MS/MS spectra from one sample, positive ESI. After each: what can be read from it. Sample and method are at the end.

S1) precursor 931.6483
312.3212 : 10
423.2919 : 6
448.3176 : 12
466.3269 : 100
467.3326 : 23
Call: The ion is C46H97N2O12P2+. Estimated probability 0.93. Observed at 454 s.

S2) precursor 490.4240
110.0890 : 8
123.0814 : 8 C8H11O+
137.0963 : 10 C9H13O+
149.0566 : 8
149.0972 : 20 C10H13O+
153.0914 : 8 C9H13O2+
165.0939 : 47
176.0631 : 8
189.1260 : 6 C13H17O+
191.1540 : 8
191.1847 : 10
196.1801 : 11
207.1010 : 100 C12H15O3+
208.1156 : 7
305.7951 : 6
317.1459 : 6
373.3066 : 9
375.1801 : 6
375.2179 : 7
413.3674 : 8
429.2879 : 6
431.3443 : 8
432.3869 : 15 C28H50NO2+
439.2657 : 6
473.3904 : 9
473.4317 : 8
487.3255 : 8
487.3689 : 6
Call: Ion C31H56NO3+, likely [M+NH4]+ of C31H52O3; structure open. Class: Prenol lipids. Estimated probability 0.91. Observed at 743 s.
Possible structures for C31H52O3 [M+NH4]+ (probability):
- alpha-TOCHOPHERYL ACETATE, CC(=O)Oc1c(C)c(C)c2c(c1C)CCC(C)(CCCC(C)CCCC(C)CCCC(C)C)O2, p=0.35
- CC(=O)Oc1c(C)c(C)c2c(c1C)CCC(C)(CCCCC(C)CCCC(C)CCC(C)C)O2, p=0.04
- CCC(C)CCCC(C)CCCC(C)CCC1(C)CCc2c(C)c(OC(C)=O)c(C)c(C)c2O1, p=0.03
- other, p=0.58

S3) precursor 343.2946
83.1181 : 7
85.1019 : 8 C6H13+
95.0855 : 6 C7H11+
124.0783 : 5
135.0841 : 8
139.0749 : 6 C8H11O2+
153.0698 : 6
183.1716 : 10
204.9764 : 5
231.1715 : 6 C11H23N2O3+
240.2324 : 100 C15H30NO+
241.2341 : 22
272.9916 : 5
287.1593 : 4
288.0630 : 5
319.0693 : 4
Call: The ion is C19H39N2O3+. Class: Carboxylic acids and derivatives. Estimated probability 1.00. Observed at 326 s.

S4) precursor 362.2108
104.0467 : 4
105.0344 : 16 C7H5O+
177.0680 : 13
203.0731 : 12
204.0801 : 44 C15H10N+
205.0857 : 8
206.0959 : 7 C15H12N+
232.0750 : 100 C16H10NO+
233.0803 : 15
250.0874 : 16 C16H12NO2+
251.0949 : 6
Call: [M+H]+ of C24H27NO2. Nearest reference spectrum Octocrylene, CCCCC(CC)COC(=O)C(C#N)=C(c1ccccc1)c1ccccc1; the fit is partial, so an isomer is as likely. Belongs to Benzenoids > Benzene and substituted derivatives. Observed at 508 s.

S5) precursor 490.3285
81.0713 : 4 C6H9+
95.0928 : 5
96.0814 : 5 C6H10N+
98.9852 : 6 H4O4P+
105.0748 : 4
123.1161 : 6 C9H15+
135.1170 : 11 C10H15+
150.1326 : 4
155.0103 : 23 C3H8O5P+
188.9516 : 4
248.2345 : 5
250.2531 : 5 C17H32N+
318.3153 : 100 C22H40N+
319.3165 : 28
320.3224 : 6
336.3244 : 58 C22H42NO+
337.3283 : 16
416.2915 : 15 C22H43NO4P+
417.2919 : 5
472.3139 : 7
473.3169 : 7
490.3214 : 13
Call: Ion C25H49NO6P+, likely [M+H]+ of C25H48NO6P; structure open. Class: Glycerophospholipids. Estimated probability 0.82. Observed at 433 s.
Possible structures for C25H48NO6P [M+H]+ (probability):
- CCC=CCC=CCC=CCCCCCCCCCCNCCOP(=O)(O)OCC(O)CO (in silico), p=0.06
- CCCCCCCCC=CCCCCCCCCC#COCC(O)COP(=O)(O)OCCN, p=0.04
- other, p=0.90

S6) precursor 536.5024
85.0309 : 8
167.0742 : 7
182.0870 : 5
225.0750 : 5
233.1114 : 4
233.2245 : 6
236.2421 : 5
237.1142 : 7
250.2523 : 17 C17H32N+
254.2486 : 5 C16H32NO+
262.2538 : 100 C18H32N+
263.2530 : 32
264.2612 : 8
264.2858 : 6
265.2683 : 7
271.1558 : 5
280.2613 : 25 C18H34NO+
281.2932 : 5
282.2765 : 54
283.2799 : 17
291.1502 : 4
299.3075 : 4
333.2047 : 7
351.2043 : 5
438.2176 : 4
492.3267 : 5
520.5017 : 4
536.5101 : 5 C34H66NO3+ (precursor)
Call: Ion C34H66NO3+, likely [M+H]+ of C34H65NO3; structure open. Class: Sphingolipids. Estimated probability 0.94. Observed at 684 s.

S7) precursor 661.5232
95.0841 : 7 C7H11+
111.1139 : 8
184.0736 : 100
185.0799 : 6
273.1259 : 7
281.1638 : 7
288.1313 : 5
420.2307 : 8
455.3442 : 5
613.3426 : 6
659.4163 : 5
Call: Lipid: SM 31:1;O2 (C36H73N2O6P, [M+H]+). Observed at 566 s.

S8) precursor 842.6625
182.1532 : 4 C11H20NO+
183.2043 : 5
184.0742 : 100
185.0798 : 5
365.2947 : 4
389.3087 : 7 C25H41O3+
604.5479 : 5
615.4242 : 5
655.5648 : 19
656.5525 : 6
659.6157 : 6
740.4528 : 4
782.5486 : 5
785.5761 : 5
798.4934 : 4
840.5861 : 12
Call: PC 40:2, C48H92NO8P, [M+H]+; phosphatidylcholine by its class-specific fragments. Observed at 568 s.

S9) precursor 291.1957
97.0684 : 5
97.0981 : 5
103.0574 : 5
113.0645 : 5
118.0434 : 15
133.0653 : 42 C9H9O+
134.0687 : 11
161.0607 : 100 C10H9O2+
162.0629 : 19
Call: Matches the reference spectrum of Octinoxate. Formula C18H26O3, ion [M+H]+, structure CCCCC(CC)COC(=O)C=Cc1ccc(OC)cc1. Compound class: Phenylpropanoids and polyketides > Cinnamic acids and derivatives. Observed at 505 s.

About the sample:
Species: Homo sapiens
Instrument: maXis
Study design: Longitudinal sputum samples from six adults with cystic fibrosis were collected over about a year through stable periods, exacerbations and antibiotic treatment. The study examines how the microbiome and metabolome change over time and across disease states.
Extract: ethyl acetate and methanol
Material: sputum
Clinical group: cystic fibrosis
Method: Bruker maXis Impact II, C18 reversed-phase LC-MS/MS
Data set: Longitudinal CF Sputum Samples
Tags: Cystic Fibrosis
